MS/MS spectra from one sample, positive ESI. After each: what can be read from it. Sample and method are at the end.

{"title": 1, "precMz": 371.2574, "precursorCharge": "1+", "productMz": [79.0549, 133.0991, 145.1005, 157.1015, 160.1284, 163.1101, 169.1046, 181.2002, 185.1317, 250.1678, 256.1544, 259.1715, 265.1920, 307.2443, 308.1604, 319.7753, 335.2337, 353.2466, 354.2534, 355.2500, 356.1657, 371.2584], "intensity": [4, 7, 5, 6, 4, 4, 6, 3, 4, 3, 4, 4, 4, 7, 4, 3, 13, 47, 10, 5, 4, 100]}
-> The ion is C24H35O3+. tR 5.2 min.
Peak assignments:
- 79.0549 = C6H7+
- 145.1005 = C11H13+
- 157.1015 = C12H13+
- 185.1317 = C14H17+
- 353.2466 = C24H33O2+ (loss of H2O)
- 354.2534 = C24H34O2+•
- 371.2584 = precursor

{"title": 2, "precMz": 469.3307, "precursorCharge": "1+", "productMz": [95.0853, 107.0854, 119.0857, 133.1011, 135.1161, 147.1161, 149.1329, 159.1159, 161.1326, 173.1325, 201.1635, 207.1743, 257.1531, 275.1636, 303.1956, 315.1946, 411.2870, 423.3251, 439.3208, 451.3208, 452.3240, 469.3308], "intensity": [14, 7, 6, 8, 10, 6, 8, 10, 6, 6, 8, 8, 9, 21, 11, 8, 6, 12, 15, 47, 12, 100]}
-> The ion is C30H45O4+. tR 5.9 min.
Peak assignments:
- 95.0853 = C7H11+
- 107.0854 = C8H11+
- 119.0857 = C9H11+
- 133.1011 = C10H13+
- 135.1161 = C10H15+
- 147.1161 = C11H15+
- 149.1329 = C11H17+
- 159.1159 = C12H15+
- 161.1326 = C12H17+
- 173.1325 = C13H17+
- 201.1635 = C15H21+
- 207.1743 = C14H23O+
- 257.1531 = C17H21O2+
- 275.1636 = C17H23O3+
- 303.1956 = C19H27O3+
- 315.1946 = C20H27O3+
- 423.3251 = C29H43O2+ (loss of CH2O2)
- 439.3208 = C29H43O3+ (loss of CH2O)
- 451.3208 = C30H43O3+ (loss of H2O)
- 469.3308 = precursor

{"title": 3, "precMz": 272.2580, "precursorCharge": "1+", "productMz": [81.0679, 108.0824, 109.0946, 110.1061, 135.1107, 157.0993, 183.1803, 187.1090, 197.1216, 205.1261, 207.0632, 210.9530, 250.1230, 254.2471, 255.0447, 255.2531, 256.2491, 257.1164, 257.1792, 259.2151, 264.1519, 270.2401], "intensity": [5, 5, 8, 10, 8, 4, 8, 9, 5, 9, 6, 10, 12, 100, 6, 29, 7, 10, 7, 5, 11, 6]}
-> Ion C16H34NO2+, likely [M+H]+ of C16H33NO2; structure open. tR 5.7 min.
Peak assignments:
- 254.2471 = C16H32NO+ (loss of H2O)

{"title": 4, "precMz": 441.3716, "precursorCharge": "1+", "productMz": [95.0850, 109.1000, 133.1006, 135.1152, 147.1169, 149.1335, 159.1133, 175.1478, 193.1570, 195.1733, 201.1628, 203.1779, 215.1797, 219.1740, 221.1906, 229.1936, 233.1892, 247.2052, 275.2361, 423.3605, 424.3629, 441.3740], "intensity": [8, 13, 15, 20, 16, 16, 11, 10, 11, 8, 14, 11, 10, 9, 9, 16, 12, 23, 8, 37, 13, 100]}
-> The ion is C30H49O2+. Likely class: Prenol lipids. tR 7.9 min.
Peak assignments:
- 95.0850 = C7H11+
- 133.1006 = C10H13+
- 147.1169 = C11H15+
- 175.1478 = C13H19+
- 195.1733 = C13H23O+
- 201.1628 = C15H21+
- 215.1797 = C16H23+
- 219.1740 = C15H23O+
- 221.1906 = C15H25O+
- 233.1892 = C16H25O+
- 247.2052 = C17H27O+
- 275.2361 = C19H31O+
- 423.3605 = C30H47O+ (loss of H2O)
- 441.3740 = precursor

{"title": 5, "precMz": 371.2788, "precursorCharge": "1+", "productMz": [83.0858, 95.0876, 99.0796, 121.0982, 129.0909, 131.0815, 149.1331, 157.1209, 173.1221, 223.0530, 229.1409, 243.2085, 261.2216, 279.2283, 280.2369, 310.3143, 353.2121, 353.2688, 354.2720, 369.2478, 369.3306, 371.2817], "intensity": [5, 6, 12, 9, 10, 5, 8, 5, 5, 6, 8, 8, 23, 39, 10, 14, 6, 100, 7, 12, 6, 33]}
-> The ion is C21H39O5+. tR 7.3 min.
Peak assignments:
- 83.0858 = C6H11+
- 99.0796 = C6H11O+
- 129.0909 = C7H13O2+
- 149.1331 = C11H17+
- 261.2216 = C18H29O+
- 353.2688 = C21H37O4+ (loss of H2O)
- 371.2817 = precursor

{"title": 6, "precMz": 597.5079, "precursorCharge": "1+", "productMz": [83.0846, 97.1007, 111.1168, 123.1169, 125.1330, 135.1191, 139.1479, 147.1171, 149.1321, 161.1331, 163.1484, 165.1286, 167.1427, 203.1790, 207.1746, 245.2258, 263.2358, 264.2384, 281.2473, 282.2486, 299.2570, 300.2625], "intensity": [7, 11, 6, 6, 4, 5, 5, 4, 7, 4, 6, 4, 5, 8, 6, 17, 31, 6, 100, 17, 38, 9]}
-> The ion is C36H69O6+. Likely class: Fatty Acyls. tR 7.4 min.
Peak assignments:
- 83.0846 = C6H11+
- 97.1007 = C7H13+
- 111.1168 = C8H15+
- 123.1169 = C9H15+
- 125.1330 = C9H17+
- 139.1479 = C10H19+
- 149.1321 = C11H17+
- 161.1331 = C12H17+
- 163.1484 = C12H19+
- 167.1427 = C11H19O+
- 203.1790 = C15H23+
- 207.1746 = C14H23O+
- 245.2258 = C18H29+
- 263.2358 = C18H31O+
- 281.2473 = C18H33O2+
- 299.2570 = C18H35O3+

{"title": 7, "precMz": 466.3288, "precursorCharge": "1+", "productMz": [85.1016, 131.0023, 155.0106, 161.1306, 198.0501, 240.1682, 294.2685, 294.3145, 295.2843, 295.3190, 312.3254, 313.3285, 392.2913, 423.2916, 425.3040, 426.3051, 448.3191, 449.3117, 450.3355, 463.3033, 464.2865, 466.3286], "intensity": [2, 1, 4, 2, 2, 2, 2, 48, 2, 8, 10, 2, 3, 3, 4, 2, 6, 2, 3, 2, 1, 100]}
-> Ion C23H49NO6P+, likely [M+H]+ of C23H48NO6P; structure open. Likely class: Glycerophospholipids. tR 8.3 min.
Peak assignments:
- 155.0106 = C3H8O5P+
- 294.3145 = C20H40N+
- 312.3254 = C20H42NO+
- 392.2913 = C20H43NO4P+ (loss of C3H6O2)
- 448.3191 = C23H47NO5P+ (loss of H2O)
- 466.3286 = precursor
Ranked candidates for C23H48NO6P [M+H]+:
- CCCCCCCCC=CCCCCCCCCNCCOP(=O)(O)OCC(O)CO (in silico) 0.09
- none of these 0.91

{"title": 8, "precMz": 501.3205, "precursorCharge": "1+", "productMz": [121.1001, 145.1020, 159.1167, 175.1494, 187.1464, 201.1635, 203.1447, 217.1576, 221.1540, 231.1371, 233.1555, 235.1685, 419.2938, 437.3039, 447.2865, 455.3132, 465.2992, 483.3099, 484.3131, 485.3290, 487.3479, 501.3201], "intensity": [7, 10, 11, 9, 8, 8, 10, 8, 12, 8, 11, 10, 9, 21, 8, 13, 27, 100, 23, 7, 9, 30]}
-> The ion is C30H45O6+. tR 5.9 min.
Peak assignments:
- 121.1001 = C9H13+
- 159.1167 = C12H15+
- 201.1635 = C15H21+
- 217.1576 = C15H21O+
- 221.1540 = C14H21O2+
- 231.1371 = C15H19O2+
- 235.1685 = C15H23O2+
- 419.2938 = C29H39O2+ (loss of CH6O4)
- 437.3039 = C29H41O3+ (loss of CH2O2 + H2O)
- 455.3132 = C29H43O4+ (loss of CH2O2)
- 465.2992 = C30H41O4+ (loss of 2 H2O)
- 483.3099 = C30H43O5+ (loss of H2O)
- 501.3201 = precursor

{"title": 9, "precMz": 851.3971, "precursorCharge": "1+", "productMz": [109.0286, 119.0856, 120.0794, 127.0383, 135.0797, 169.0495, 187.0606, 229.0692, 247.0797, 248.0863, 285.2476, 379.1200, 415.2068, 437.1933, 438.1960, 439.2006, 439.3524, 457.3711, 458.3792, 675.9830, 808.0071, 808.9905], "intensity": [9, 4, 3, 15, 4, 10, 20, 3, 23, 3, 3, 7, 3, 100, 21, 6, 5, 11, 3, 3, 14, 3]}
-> The ion is C48H60NaO12+. tR 6.2 min.
Peak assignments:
- 109.0286 = C6H5O2+
- 127.0383 = C6H7O3+
- 169.0495 = C8H9O4+
- 187.0606 = C8H11O5+
- 379.1200 = C13H24NaO11+
- 437.1933 = C24H30NaO6+
- 439.3524 = C28H48NaO2+

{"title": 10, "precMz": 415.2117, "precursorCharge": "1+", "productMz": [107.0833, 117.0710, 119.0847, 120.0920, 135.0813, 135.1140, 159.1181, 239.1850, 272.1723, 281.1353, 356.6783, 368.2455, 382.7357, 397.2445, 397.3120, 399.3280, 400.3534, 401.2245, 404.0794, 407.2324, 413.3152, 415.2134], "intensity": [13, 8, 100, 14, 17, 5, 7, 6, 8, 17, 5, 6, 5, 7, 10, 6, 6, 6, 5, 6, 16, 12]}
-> The ion is C24H31O6+. tR 6.7 min.
Peak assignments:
- 119.0847 = C9H11+
- 415.2134 = precursor

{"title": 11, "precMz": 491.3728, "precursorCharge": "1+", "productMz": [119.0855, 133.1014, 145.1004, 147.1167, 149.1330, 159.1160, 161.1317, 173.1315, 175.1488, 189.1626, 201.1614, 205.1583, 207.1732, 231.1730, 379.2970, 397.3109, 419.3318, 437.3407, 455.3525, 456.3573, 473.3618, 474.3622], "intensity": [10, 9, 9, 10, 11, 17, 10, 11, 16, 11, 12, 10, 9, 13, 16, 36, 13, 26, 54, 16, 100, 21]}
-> The ion is C30H51O5+. tR 5.4 min.
Peak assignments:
- 119.0855 = C9H11+
- 133.1014 = C10H13+
- 145.1004 = C11H13+
- 147.1167 = C11H15+
- 149.1330 = C11H17+
- 159.1160 = C12H15+
- 161.1317 = C12H17+
- 173.1315 = C13H17+
- 175.1488 = C13H19+
- 189.1626 = C14H21+
- 205.1583 = C14H21O+
- 207.1732 = C14H23O+
- 231.1730 = C16H23O+
- 397.3109 = C27H41O2+ (loss of C3H10O3)
- 419.3318 = C30H43O+ (loss of H8O4)
- 437.3407 = C30H45O2+ (loss of 3 H2O)
- 455.3525 = C30H47O3+ (loss of 2 H2O)
- 473.3618 = C30H49O4+ (loss of H2O)

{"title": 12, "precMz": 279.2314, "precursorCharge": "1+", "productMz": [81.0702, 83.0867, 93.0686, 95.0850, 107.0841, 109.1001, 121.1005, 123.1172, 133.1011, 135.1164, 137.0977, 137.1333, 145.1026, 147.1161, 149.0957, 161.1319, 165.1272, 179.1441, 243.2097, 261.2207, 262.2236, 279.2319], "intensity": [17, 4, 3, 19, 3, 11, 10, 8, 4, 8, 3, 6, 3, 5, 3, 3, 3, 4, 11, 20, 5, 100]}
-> The ion is C18H31O2+. tR 5.8 min.
Peak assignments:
- 81.0702 = C6H9+
- 95.0850 = C7H11+
- 109.1001 = C8H13+
- 121.1005 = C9H13+
- 123.1172 = C9H15+
- 133.1011 = C10H13+
- 135.1164 = C10H15+
- 147.1161 = C11H15+
- 149.0957 = C10H13O+
- 161.1319 = C12H17+
- 165.1272 = C11H17O+
- 243.2097 = C18H27+ (loss of 2 H2O)
- 261.2207 = C18H29O+ (loss of H2O)
- 279.2319 = precursor

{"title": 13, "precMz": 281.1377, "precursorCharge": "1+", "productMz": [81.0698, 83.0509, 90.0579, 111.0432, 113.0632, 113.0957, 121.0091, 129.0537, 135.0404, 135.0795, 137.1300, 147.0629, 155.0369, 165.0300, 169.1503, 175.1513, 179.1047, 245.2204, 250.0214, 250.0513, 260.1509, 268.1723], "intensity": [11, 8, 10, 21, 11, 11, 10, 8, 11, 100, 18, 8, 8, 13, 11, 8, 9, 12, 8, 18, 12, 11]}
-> The ion is C15H21O5+. tR 6.1 min.
Peak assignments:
- 81.0698 = C6H9+
- 111.0432 = C6H7O2+
- 113.0957 = C7H13O+
- 129.0537 = C6H9O3+
- 135.0795 = C9H11O+

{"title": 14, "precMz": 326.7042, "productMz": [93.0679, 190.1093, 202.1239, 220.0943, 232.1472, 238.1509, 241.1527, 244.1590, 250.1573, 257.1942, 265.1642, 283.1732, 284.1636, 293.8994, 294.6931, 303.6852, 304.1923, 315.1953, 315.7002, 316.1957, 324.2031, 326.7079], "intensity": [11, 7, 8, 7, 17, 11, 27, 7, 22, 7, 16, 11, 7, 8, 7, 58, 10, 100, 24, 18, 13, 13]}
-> No confident match or formula. tR 5.5 min.

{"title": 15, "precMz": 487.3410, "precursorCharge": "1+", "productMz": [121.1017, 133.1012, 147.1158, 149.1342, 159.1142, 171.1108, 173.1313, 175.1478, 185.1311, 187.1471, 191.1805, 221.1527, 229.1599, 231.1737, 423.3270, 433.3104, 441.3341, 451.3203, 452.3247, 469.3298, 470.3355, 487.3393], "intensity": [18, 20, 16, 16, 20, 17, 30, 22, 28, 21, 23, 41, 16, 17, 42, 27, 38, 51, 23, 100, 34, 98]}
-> The ion is C30H47O5+. tR 5.9 min.
Peak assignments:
- 121.1017 = C9H13+
- 133.1012 = C10H13+
- 147.1158 = C11H15+
- 173.1313 = C13H17+
- 175.1478 = C13H19+
- 187.1471 = C14H19+
- 221.1527 = C14H21O2+
- 231.1737 = C16H23O+
- 423.3270 = C29H43O2+ (loss of CH2O2 + H2O)
- 433.3104 = C30H41O2+ (loss of 3 H2O)
- 441.3341 = C29H45O3+ (loss of CH2O2)
- 451.3203 = C30H43O3+ (loss of 2 H2O)
- 469.3298 = C30H45O4+ (loss of H2O)
- 487.3393 = precursor

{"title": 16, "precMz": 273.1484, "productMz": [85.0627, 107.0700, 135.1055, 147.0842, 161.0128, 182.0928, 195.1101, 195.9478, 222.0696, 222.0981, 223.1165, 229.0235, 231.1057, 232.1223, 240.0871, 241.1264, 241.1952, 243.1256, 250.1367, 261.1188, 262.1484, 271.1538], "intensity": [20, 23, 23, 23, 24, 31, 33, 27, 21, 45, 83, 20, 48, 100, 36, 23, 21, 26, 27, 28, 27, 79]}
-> Not annotated. tR 5.2 min.

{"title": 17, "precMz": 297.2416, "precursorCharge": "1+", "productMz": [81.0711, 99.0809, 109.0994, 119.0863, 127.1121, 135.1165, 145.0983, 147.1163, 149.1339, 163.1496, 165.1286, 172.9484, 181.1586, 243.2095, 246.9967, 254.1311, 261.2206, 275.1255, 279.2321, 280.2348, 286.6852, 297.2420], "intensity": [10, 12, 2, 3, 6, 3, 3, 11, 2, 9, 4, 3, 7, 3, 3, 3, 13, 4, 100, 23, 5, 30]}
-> Ion C18H33O3+, likely [M+H]+ of C18H32O3; structure open. Likely class: Fatty Acyls. tR 8.0 min.
Peak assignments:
- 99.0809 = C6H11O+
- 127.1121 = C8H15O+
- 147.1163 = C11H15+
- 181.1586 = C12H21O+
- 261.2206 = C18H29O+ (loss of 2 H2O)
- 279.2321 = C18H31O2+ (loss of H2O)
- 297.2420 = precursor

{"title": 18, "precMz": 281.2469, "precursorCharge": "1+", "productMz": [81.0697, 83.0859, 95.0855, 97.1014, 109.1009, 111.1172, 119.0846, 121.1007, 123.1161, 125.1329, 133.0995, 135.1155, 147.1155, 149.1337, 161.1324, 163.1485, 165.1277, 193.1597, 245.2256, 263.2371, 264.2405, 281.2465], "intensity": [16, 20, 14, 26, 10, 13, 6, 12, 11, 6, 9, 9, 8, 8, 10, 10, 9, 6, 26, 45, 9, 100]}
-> The ion is C18H33O2+. Likely class: Fatty Acyls. tR 7.4 min.
Peak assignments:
- 81.0697 = C6H9+
- 83.0859 = C6H11+
- 95.0855 = C7H11+
- 97.1014 = C7H13+
- 109.1009 = C8H13+
- 111.1172 = C8H15+
- 119.0846 = C9H11+
- 121.1007 = C9H13+
- 123.1161 = C9H15+
- 125.1329 = C9H17+
- 163.1485 = C12H19+
- 165.1277 = C11H17O+
- 245.2256 = C18H29+ (loss of 2 H2O)
- 263.2371 = C18H31O+ (loss of H2O)
- 281.2465 = precursor

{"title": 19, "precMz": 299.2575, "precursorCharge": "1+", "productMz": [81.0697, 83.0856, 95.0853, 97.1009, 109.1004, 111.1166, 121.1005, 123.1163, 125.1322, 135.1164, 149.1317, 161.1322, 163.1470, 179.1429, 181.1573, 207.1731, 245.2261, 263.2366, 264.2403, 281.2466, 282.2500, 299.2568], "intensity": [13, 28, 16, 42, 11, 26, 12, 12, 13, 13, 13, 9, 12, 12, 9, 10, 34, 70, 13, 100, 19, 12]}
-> The ion is C18H35O3+. tR 7.4 min.
Peak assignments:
- 81.0697 = C6H9+
- 83.0856 = C6H11+
- 95.0853 = C7H11+
- 97.1009 = C7H13+
- 109.1004 = C8H13+
- 111.1166 = C8H15+
- 121.1005 = C9H13+
- 123.1163 = C9H15+
- 125.1322 = C9H17+
- 135.1164 = C10H15+
- 149.1317 = C11H17+
- 161.1322 = C12H17+
- 163.1470 = C12H19+
- 245.2261 = C18H29+ (loss of 3 H2O)
- 263.2366 = C18H31O+ (loss of 2 H2O)
- 281.2466 = C18H33O2+ (loss of H2O)
- 299.2568 = precursor

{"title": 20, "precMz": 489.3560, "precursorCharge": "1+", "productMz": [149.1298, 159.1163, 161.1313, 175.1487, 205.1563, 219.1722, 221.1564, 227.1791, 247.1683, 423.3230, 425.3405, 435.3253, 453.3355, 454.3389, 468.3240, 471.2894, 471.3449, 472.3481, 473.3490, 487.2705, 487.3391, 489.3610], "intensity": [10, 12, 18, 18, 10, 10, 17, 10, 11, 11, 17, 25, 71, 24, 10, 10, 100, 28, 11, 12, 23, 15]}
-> The ion is C30H49O5+. tR 5.6 min.
Peak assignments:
- 159.1163 = C12H15+
- 161.1313 = C12H17+
- 175.1487 = C13H19+
- 227.1791 = C17H23+
- 247.1683 = C16H23O2+
- 425.3405 = C29H45O2+ (loss of CH2O2 + H2O)
- 435.3253 = C30H43O2+ (loss of 3 H2O)
- 453.3355 = C30H45O3+ (loss of 2 H2O)
- 471.3449 = C30H47O4+ (loss of H2O)
- 489.3610 = precursor

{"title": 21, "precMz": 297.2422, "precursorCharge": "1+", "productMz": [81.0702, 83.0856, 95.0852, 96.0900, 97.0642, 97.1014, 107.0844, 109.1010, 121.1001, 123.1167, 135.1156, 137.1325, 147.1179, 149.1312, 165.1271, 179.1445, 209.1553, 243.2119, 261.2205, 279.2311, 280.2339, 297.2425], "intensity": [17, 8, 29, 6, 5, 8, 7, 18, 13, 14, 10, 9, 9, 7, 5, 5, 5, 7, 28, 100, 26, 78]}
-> The ion is C18H33O3+. Possibly formed in the source. tR 5.8 min.
Peak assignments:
- 81.0702 = C6H9+
- 83.0856 = C6H11+
- 95.0852 = C7H11+
- 97.0642 = C6H9O+
- 97.1014 = C7H13+
- 107.0844 = C8H11+
- 109.1010 = C8H13+
- 121.1001 = C9H13+
- 123.1167 = C9H15+
- 137.1325 = C10H17+
- 165.1271 = C11H17O+
- 261.2205 = C18H29O+ (loss of 2 H2O)
- 279.2311 = C18H31O2+ (loss of H2O)
- 297.2425 = precursor

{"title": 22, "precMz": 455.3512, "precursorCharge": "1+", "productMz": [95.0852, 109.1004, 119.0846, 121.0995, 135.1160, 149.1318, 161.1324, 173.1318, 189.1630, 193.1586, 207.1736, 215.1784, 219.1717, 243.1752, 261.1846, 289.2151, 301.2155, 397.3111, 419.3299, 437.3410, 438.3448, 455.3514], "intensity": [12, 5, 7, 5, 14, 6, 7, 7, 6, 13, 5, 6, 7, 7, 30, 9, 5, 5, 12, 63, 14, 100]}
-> The ion is C30H47O3+. Likely class: Prenol lipids. tR 6.8 min.
Peak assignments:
- 95.0852 = C7H11+
- 109.1004 = C8H13+
- 119.0846 = C9H11+
- 135.1160 = C10H15+
- 149.1318 = C11H17+
- 161.1324 = C12H17+
- 173.1318 = C13H17+
- 189.1630 = C14H21+
- 193.1586 = C13H21O+
- 207.1736 = C14H23O+
- 215.1784 = C16H23+
- 261.1846 = C17H25O2+
- 289.2151 = C19H29O2+
- 301.2155 = C20H29O2+
- 397.3111 = C27H41O2+ (loss of C3H6O)
- 419.3299 = C30H43O+ (loss of 2 H2O)
- 437.3410 = C30H45O2+ (loss of H2O)
- 455.3514 = precursor

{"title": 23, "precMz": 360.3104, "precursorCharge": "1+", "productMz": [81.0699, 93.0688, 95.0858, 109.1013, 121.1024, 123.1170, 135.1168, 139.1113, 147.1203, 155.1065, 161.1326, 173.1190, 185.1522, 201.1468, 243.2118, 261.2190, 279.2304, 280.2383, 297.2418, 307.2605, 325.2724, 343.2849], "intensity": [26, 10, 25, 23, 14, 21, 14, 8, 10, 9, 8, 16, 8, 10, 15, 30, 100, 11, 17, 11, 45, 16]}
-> Ion C20H42NO4+, likely [M+NH4]+ of C20H38O4; structure open. Likely class: Fatty Acyls. tR 7.6 min.
Peak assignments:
- 81.0699 = C6H9+
- 93.0688 = C7H9+
- 95.0858 = C7H11+
- 109.1013 = C8H13+
- 123.1170 = C9H15+
- 135.1168 = C10H15+
- 139.1113 = C9H15O+
- 155.1065 = C9H15O2+
- 161.1326 = C12H17+
- 279.2304 = C18H31O2+ (loss of C2H11NO2)
- 297.2418 = C18H33O3+ (loss of C2H9NO)
- 325.2724 = C20H37O3+ (loss of H2O + NH3)
- 343.2849 = C20H39O4+ (loss of NH3)

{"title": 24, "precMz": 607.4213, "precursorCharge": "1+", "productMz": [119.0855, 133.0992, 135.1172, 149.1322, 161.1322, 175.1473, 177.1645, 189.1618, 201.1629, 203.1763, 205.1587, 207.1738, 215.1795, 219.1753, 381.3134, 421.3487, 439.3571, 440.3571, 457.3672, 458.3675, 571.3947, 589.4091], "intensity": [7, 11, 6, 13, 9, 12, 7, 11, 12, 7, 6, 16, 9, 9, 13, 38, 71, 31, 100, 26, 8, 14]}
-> Ion C35H59O8+, likely [M+H]+ of C35H58O8; structure open. Likely class: Prenol lipids. tR 5.7 min.
Peak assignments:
- 119.0855 = C9H11+
- 135.1172 = C10H15+
- 149.1322 = C11H17+
- 161.1322 = C12H17+
- 175.1473 = C13H19+
- 201.1629 = C15H21+
- 205.1587 = C14H21O+
- 207.1738 = C14H23O+
- 215.1795 = C16H23+
- 381.3134 = C27H41O+
- 439.3571 = C30H47O2+
- 457.3672 = C30H49O3+
- 589.4091 = C35H57O7+ (loss of H2O)

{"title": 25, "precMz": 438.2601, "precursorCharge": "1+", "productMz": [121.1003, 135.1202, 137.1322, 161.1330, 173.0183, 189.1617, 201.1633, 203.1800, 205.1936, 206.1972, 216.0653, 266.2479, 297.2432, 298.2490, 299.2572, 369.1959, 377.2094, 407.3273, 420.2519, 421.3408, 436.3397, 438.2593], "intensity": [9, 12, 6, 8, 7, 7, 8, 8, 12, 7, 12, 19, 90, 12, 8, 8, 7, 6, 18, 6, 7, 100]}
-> The ion is C20H41NO7P+. Likely class: Glycerophospholipids. tR 6.4 min.
Peak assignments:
- 121.1003 = C9H13+
- 137.1322 = C10H17+
- 161.1330 = C12H17+
- 201.1633 = C15H21+
- 203.1800 = C15H23+
- 266.2479 = C17H32NO+
- 297.2432 = C18H33O3+
- 299.2572 = C18H35O3+
- 377.2094 = C18H34O6P+ (loss of C2H7NO)
- 420.2519 = C20H39NO6P+ (loss of H2O)
- 438.2593 = precursor

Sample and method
Sample origin: Mus musculus
Acquired on: maXis
Study design: Metabolomics of a mouse model of autism induced by maternal immune stimulation (poly I:C) in pregnant mice, with offspring or dams carrying or not Streptococcus colonization. Many tissues and biofluids (feces, brain, liver, placenta, intestine, serum, urine) were sampled.
Sample metadata: treatment: poly I:C, Streptococcus; material: feces
Project: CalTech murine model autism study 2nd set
